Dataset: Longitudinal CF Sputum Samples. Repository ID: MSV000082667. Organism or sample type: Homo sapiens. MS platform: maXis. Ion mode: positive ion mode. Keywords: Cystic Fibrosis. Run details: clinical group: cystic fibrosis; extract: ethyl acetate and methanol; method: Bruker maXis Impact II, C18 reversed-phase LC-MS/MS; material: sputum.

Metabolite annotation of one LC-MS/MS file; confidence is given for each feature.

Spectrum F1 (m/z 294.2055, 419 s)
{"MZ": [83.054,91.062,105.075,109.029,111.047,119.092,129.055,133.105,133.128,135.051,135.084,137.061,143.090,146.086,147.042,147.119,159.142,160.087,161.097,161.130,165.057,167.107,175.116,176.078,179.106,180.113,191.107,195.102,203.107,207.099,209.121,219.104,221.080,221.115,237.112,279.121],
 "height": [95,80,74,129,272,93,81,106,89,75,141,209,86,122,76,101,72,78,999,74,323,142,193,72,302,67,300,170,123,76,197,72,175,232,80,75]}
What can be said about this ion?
Composition C17H28NO3+; not identified further. Confidence 0.97.
Fragment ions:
  221.115 C13H17O3+
  195.102 C11H15O3+
  191.107 C12H15O2+
  179.106 C11H15O2+
  167.107 C10H15O2+
  161.097 C11H13O+
  129.055 C6H9O3+
  109.029 C6H5O2+

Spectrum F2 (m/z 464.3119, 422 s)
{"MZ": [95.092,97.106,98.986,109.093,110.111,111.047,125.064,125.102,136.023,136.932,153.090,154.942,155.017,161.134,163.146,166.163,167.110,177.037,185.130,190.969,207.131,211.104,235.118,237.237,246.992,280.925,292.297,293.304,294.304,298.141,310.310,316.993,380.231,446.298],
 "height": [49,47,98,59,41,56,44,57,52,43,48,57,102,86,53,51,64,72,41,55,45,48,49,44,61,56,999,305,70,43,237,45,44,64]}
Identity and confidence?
Composition C23H47NO6P+; not identified further. Class: Glycerophospholipids. Confidence 0.92.
Fragment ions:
  446.298 C23H45NO5P+
  310.310 C20H40NO+
  298.141 C11H25NO6P+
  292.297 C20H38N+
  153.090 C9H13O2+

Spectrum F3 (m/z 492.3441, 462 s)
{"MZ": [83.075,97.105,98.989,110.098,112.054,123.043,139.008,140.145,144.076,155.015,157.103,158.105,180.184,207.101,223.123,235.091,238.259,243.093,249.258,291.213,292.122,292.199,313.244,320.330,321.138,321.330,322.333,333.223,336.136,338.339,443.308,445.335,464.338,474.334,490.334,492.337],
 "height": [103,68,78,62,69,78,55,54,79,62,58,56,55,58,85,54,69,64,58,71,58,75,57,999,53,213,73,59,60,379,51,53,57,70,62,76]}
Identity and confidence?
Composition C25H51NO6P+; not identified further. Class: Glycerophospholipids. Confidence 0.92.
Fragment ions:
  474.334 C25H49NO5P+
  338.339 C22H44NO+
  320.330 C22H42N+
  249.258 C18H33+
  207.101 C12H15O3+
  123.043 C7H7O2+
  110.098 C7H12N+

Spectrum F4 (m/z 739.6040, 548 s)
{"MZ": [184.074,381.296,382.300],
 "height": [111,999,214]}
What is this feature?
Composition C42H84NaO8+; not identified further. Confidence 0.96.

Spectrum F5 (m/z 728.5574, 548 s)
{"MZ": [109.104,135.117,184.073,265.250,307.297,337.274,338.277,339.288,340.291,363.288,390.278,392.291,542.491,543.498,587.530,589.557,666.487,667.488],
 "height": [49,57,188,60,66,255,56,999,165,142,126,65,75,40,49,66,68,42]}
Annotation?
[M+H]+ of PE O-36:3, C41H78NO7P. Confidence 0.93.
Fragment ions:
  666.487 C38H69NO6P+
  589.557 C39H73O3+
  542.491 C36H64NO2+
  363.288 C23H39O3+
  339.288 C21H39O3+
  337.274 C21H37O3+
  307.297 C21H39O+
  265.250 C18H33O+
  135.117 C10H15+

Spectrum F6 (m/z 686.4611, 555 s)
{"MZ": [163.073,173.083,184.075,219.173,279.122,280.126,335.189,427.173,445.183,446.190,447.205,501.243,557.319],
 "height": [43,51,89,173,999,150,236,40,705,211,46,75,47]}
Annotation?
Composition C40H64NO8+; not identified further. Confidence 0.95.
Fragment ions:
  501.243 C28H37O8+
  445.183 C24H29O8+
  279.122 C15H19O5+
  219.173 C15H23O+

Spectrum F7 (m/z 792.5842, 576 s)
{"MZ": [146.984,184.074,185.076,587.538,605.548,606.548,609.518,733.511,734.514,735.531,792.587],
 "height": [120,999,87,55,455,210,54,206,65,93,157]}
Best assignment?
Precursor ion composition C44H84NNaO7P+; no structure assigned.
Fragment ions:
  792.587 C44H84NNaO7P+ (precursor)
  735.531 C41H77NaO7P+
  733.511 C41H75NaO7P+
  146.984 C4H4O4P+

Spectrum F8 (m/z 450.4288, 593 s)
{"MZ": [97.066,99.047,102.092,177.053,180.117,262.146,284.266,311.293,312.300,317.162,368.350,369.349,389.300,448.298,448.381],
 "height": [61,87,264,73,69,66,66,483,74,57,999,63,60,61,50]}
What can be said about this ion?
Composition C29H56NO2+; not identified further. Confidence 0.97.
Fragment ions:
  369.349 C27H45+
  368.350 C23H46NO2+
  311.293 C20H39O2+
  102.092 C5H12NO+
  97.066 C6H9O+

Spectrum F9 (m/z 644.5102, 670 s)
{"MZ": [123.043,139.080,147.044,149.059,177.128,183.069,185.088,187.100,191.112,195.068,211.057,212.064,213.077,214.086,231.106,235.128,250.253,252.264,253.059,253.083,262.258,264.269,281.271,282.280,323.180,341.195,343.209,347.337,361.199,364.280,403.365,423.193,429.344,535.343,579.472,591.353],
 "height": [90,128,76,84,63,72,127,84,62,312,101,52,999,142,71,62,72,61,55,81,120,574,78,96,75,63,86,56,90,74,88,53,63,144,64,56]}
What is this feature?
hexosylceramide; HexCer 18:1;O2/12:0; C36H69NO8; [M+H]+.
Fragment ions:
  343.209 C18H31O6+
  341.195 C18H29O6+
  282.280 C18H36NO+
  264.269 C18H34N+
  250.253 C17H32N+
  214.086 C13H12NO2+
  213.077 C10H13O5+
  177.128 C12H17O+
  149.059 C9H9O2+
  147.044 C9H7O2+
  123.043 C7H7O2+

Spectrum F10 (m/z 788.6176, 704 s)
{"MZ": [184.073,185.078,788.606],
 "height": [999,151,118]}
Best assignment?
Likely formula C44H86NO8P ([M+H]+, ion C44H87NO8P+). Class: Glycerophospholipids. Confidence 0.97.
